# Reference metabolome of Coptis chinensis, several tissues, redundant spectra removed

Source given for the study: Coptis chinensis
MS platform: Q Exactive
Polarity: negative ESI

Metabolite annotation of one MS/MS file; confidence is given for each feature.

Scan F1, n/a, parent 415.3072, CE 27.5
strong (>30%): 279.270 [C19H35O-] 323.260 [C20H35O3-] 341.270 [C20H37O4-] 415.307 [C23H43O6- precursor]
-> The ion is C23H43O6-. (p = 1.00)

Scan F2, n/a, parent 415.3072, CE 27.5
strong (>30%): 279.269 [C19H35O-] 323.260 [C20H35O3-] 341.270 [C20H37O4-] 415.307 [C23H43O6- precursor]
weak (<5%): 297.280
-> The ion is C23H43O6-. (p = 1.00)

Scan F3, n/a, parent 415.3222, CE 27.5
strong (>30%): 415.322 [C27H43O3- precursor]
medium (5-30%): 117.035 [C8H5O-] 119.050 [C8H7O-] 145.030 [C9H5O2-] 163.040 [C9H7O3-]
weak (<5%): 118.042 121.030 [C7H5O2-] 123.045 133.030 162.033 187.233
-> Ion C27H43O3-, likely [M-H]- of C27H44O3; structure open. Class: Cinnamic acids and derivatives. (p = 0.97).
Chance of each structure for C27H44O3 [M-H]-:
- 0.51 Octadecyl cis-p-coumarate, CCCCCCCCCCCCCCCCCCOC(=O)C=Cc1ccc(O)cc1
- 0.49 not listed

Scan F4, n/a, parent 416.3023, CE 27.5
strong (>30%): 416.302 [C22H42NO6- precursor]
medium (5-30%): 70.066 [C4H8N-] 73.029 [C3H5O2-] 82.066 [C5H8N-] 118.051 [C4H8NO3-] 223.207 [C15H27O-] 253.217 [C16H29O2-] 398.293 [C22H40NO5-]
weak (<5%): 57.034 [C3H5O-] 58.006 59.014 [C2H3O2-] 71.014 [C3H3O2-] 85.030 [C4H5O2-] 98.025 [C4H4NO2-] 98.061 [C5H8NO-] 102.055 [C4H8NO2-] 144.066 [C6H10NO3-] 162.077 [C6H12NO4-] 235.207 [C16H27O-] 248.968 259.938 288.270 [C20H34N-]
-> Best ion formula, uncertain: C22H42NO6-. (p = 0.81)

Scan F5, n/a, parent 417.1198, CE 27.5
strong (>30%): 417.120 [C21H21O9- precursor]
medium (5-30%): 59.014 [C2H3O2-] 96.993 [C4HO3-] 121.030 [C7H5O2-] 123.045 [C7H7O2-] 134.038 [C8H6O2-•] 158.037 [C10H6O2-•] 159.046 [C10H7O2-] 164.047 [C9H8O3-•] 189.055 193.050 [C10H9O4-] 311.093 [C18H15O5-] 325.073 [C18H13O6-] 340.096 [C19H16O6-•]
weak (<5%): 71.014 [C3H3O2-] 146.038 [C9H6O2-•] 149.025 [C8H5O3-] 153.056 [C8H9O3-] 161.061 [C10H9O2-] 163.040 [C9H7O3-] 297.078 [C17H13O5-] 299.093 [C17H15O5-]
-> Ion C21H21O9-, likely [M-H]- of C21H22O9; structure open. (p = 0.96)
